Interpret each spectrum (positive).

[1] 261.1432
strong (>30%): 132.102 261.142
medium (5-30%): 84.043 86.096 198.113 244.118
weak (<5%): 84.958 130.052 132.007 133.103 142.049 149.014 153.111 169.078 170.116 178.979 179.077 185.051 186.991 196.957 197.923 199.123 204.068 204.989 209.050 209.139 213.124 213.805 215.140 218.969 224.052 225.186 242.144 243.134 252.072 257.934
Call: Ion C11H21N2O5+, likely [M+H]+ of C11H20N2O5; structure open. RT = 111 s.
Structure candidates for C11H20N2O5 [M+H]+, most likely first: gamma-Glutamylleucine, CC(C)CC(NC(=O)CCC(N)C(=O)O)C(=O)O, p=30%; gamma-Glu-Ile, CCC(C)C(NC(=O)CCC(N)C(=O)O)C(=O)O, p=14%; other, p=56%

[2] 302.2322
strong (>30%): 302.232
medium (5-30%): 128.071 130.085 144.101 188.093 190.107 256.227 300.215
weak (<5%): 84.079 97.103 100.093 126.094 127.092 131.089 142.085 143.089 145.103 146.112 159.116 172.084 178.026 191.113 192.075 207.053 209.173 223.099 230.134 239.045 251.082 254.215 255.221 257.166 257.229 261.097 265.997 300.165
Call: Main product ions: 256.227 C15H30NO2+, 190.107 C8H16NO4+, 188.093 C8H14NO4+, 144.101 C7H14NO2+, 130.085 C6H12NO2+, 128.071 C6H10NO2+. The ion is C16H32NO4+. RT = 172 s

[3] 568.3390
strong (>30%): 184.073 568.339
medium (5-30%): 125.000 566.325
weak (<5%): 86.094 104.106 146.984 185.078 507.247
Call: Fragments: 184.073 C5H15NO4P+, 125.000 C2H6O4P+. The ion is C30H51NO7P+. RT = 244 s

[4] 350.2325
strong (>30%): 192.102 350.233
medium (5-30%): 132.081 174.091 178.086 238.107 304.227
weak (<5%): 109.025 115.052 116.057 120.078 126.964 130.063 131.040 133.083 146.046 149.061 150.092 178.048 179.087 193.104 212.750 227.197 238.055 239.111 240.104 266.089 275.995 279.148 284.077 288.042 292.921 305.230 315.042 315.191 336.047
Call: Assigned ions: 304.227 C19H30NO2+, 238.107 C12H16NO4+, 192.102 C11H14NO2+, 178.086 C10H12NO2+, 174.091 C11H12NO+, 132.081 C9H10N+. Ion C20H32NO4+, likely [M+H]+ of C20H31NO4; structure open. Likely class: Carboxylic acids and derivatives. RT = 186 s.
Structure candidates for C20H31NO4 [M+H]+, most likely first: CCCCC(CC)COC(=O)CCNC(Cc1ccccc1)C(=O)O (in silico), p=16%; other, p=84%

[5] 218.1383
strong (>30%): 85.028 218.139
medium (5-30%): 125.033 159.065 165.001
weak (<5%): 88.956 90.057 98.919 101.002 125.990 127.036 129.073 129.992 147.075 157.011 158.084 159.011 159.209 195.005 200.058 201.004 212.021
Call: Assigned ions: 159.065 C7H11O4+, 85.028 C4H5O2+. The ion is C10H20NO4+. RT = 22 s

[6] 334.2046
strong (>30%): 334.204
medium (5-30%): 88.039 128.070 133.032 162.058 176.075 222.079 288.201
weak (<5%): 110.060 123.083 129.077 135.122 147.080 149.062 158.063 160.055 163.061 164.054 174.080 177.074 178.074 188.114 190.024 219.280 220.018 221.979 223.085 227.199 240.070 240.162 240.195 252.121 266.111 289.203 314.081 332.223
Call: Fragments: 222.079 C8H16NO4S+, 176.075 C7H14NO2S+, 162.058 C6H12NO2S+, 133.032 C5H9O2S+, 128.070 C6H10NO2+, 88.039 C3H6NO2+. Ion C16H32NO4S+, likely [M+H]+ of C16H31NO4S; structure open. RT = 174 s

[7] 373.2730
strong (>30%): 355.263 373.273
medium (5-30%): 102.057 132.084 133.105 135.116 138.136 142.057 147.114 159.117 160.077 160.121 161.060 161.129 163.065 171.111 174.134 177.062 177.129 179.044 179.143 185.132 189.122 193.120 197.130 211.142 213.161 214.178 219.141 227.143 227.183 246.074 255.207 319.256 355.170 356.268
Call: Main product ions: 355.263 C24H35O2+, 159.117 C12H15+. The ion is C24H37O3+. RT = 174 s

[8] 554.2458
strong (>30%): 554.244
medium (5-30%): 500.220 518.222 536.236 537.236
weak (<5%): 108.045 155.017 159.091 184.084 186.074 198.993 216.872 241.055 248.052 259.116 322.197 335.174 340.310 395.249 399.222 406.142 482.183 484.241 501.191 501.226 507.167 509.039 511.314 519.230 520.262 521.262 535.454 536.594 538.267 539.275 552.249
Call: Precursor ion composition C27H34FN7O3P+; no structure assigned. RT = 165 s

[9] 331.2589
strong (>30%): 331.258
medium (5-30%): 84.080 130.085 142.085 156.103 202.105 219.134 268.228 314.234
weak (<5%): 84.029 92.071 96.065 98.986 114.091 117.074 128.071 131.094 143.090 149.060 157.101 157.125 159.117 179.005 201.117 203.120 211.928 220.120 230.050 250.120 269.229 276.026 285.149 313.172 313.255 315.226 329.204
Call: Assigned ions: 314.234 C17H32NO4+, 268.228 C16H30NO2+, 219.134 C9H19N2O4+, 159.117 C12H15+, 142.085 C7H12NO2+, 84.080 C5H10N+. Ion C17H35N2O4+, likely [M+H]+ of C17H34N2O4; structure open. RT = 146 s

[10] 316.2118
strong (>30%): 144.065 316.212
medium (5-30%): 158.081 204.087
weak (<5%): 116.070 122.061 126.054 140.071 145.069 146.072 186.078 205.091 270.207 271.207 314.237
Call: Main product ions: 204.087 C8H14NO5+, 158.081 C7H12NO3+, 144.065 C6H10NO3+. Ion C16H30NO5+, likely [M+H]+ of C16H29NO5; structure open. RT = 161 s

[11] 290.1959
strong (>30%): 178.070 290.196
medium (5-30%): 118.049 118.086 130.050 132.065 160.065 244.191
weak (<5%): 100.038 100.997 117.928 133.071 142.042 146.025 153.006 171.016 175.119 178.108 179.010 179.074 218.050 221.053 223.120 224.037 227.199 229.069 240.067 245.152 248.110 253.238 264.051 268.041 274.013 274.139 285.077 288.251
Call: Peaks explained: 178.070 C6H12NO5+, 132.065 C5H10NO3+, 118.086 C5H12NO2+, 118.049 C4H8NO3+. Ion C14H28NO5+, likely [M+H]+ of C14H27NO5; structure open. RT = 158 s

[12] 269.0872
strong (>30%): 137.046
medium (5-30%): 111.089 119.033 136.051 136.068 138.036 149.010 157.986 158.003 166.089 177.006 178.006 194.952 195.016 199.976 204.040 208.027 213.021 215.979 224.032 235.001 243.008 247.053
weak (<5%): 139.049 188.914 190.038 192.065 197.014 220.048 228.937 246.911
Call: Main product ions: 137.046 C5H5N4O+, 136.051 C6H6N3O+. The ion is C10H13N4O5+. RT = 66 s.
Structure candidates for C10H12N4O5 [M+H]+, most likely first: Allopurinol riboside, OCC1OC(n2ncc3c(O)ncnc32)C(O)C1O, p=16%; Inosine, O=c1nc[nH]c2c1ncn2C1OC(CO)C(O)C1O, p=12%; other, p=72%

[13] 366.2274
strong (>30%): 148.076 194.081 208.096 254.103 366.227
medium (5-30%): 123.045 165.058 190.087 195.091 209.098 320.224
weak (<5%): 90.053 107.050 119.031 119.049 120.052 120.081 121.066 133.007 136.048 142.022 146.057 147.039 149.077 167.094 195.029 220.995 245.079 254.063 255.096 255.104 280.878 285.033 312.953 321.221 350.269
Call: Assigned ions: 208.096 C11H14NO3+, 148.076 C9H10NO+. Ion C20H32NO5+, likely [M+H]+ of C20H31NO5; structure open. RT = 170 s

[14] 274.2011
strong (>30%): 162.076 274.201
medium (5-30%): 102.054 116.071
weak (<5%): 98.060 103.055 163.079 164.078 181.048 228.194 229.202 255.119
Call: Main product ions: 228.194 C13H26NO2+, 162.076 C6H12NO4+, 116.071 C5H10NO2+, 102.054 C4H8NO2+. Ion C14H28NO4+, likely [M+H]+ of C14H27NO4; structure open. RT = 162 s

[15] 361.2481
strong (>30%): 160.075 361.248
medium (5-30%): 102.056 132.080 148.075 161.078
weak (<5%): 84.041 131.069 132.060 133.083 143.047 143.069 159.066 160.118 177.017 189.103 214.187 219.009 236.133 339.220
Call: Fragments: 160.075 C10H10NO+, 148.075 C9H10NO+, 132.080 C9H10N+, 102.056 C4H8NO2+. Ion C21H33N2O3+, likely [M+H]+ of C21H32N2O3; structure open. RT = 173 s.
Structure candidates for C21H32N2O3 [M+H]+, most likely first: CCCCCCCCOC(=O)CCNCCc1c[nH]c2ccc(O)cc12 (in silico), p=9%; CCCCC(CC)COC(=O)CCNCCc1c[nH]c2ccc(O)cc12 (in silico), p=8%; other, p=83%

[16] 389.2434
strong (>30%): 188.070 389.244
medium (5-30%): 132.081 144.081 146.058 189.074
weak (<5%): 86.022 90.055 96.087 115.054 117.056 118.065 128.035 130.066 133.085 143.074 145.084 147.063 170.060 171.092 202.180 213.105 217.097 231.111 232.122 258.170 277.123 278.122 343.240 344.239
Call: Peaks explained: 343.240 C21H31N2O2+, 188.070 C11H10NO2+, 144.081 C10H10N+, 132.081 C9H10N+. Ion C22H33N2O4+, likely [M+H]+ of C22H32N2O4; structure open. Likely class: Carboxylic acids and derivatives. RT = 185 s.
Structure candidates for C22H32N2O4 [M+H]+, most likely first: CCCCCCCCOC(=O)CCNC(Cc1c[nH]c2ccccc12)C(=O)O (in silico), p=9%; CCCCC(CC)COC(=O)CCNC(Cc1c[nH]c2ccccc12)C(=O)O (in silico), p=8%; other, p=83%

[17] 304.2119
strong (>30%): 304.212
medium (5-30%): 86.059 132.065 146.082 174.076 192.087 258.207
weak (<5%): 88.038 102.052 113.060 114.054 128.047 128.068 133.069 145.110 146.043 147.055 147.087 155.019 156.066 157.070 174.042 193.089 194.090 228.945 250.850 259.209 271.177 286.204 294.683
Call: Fragments: 192.087 C7H14NO5+, 146.082 C6H12NO3+, 132.065 C5H10NO3+. Ion C15H30NO5+, likely [M+H]+ of C15H29NO5; structure open. Likely class: Carboxylic acids and derivatives. RT = 161 s

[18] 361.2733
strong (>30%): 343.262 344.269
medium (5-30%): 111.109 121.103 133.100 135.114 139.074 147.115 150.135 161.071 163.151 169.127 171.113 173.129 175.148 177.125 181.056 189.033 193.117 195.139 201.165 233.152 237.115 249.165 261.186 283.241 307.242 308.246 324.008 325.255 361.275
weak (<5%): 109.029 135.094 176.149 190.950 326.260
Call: Peaks explained: 343.262 C23H35O2+, 307.242 C23H31+, 283.241 C21H31+. The ion is C23H37O3+. RT = 207 s

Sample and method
Sample origin: Mus musculus
MS platform: maXis
Run details: health: autism spectrum disorder model
Study: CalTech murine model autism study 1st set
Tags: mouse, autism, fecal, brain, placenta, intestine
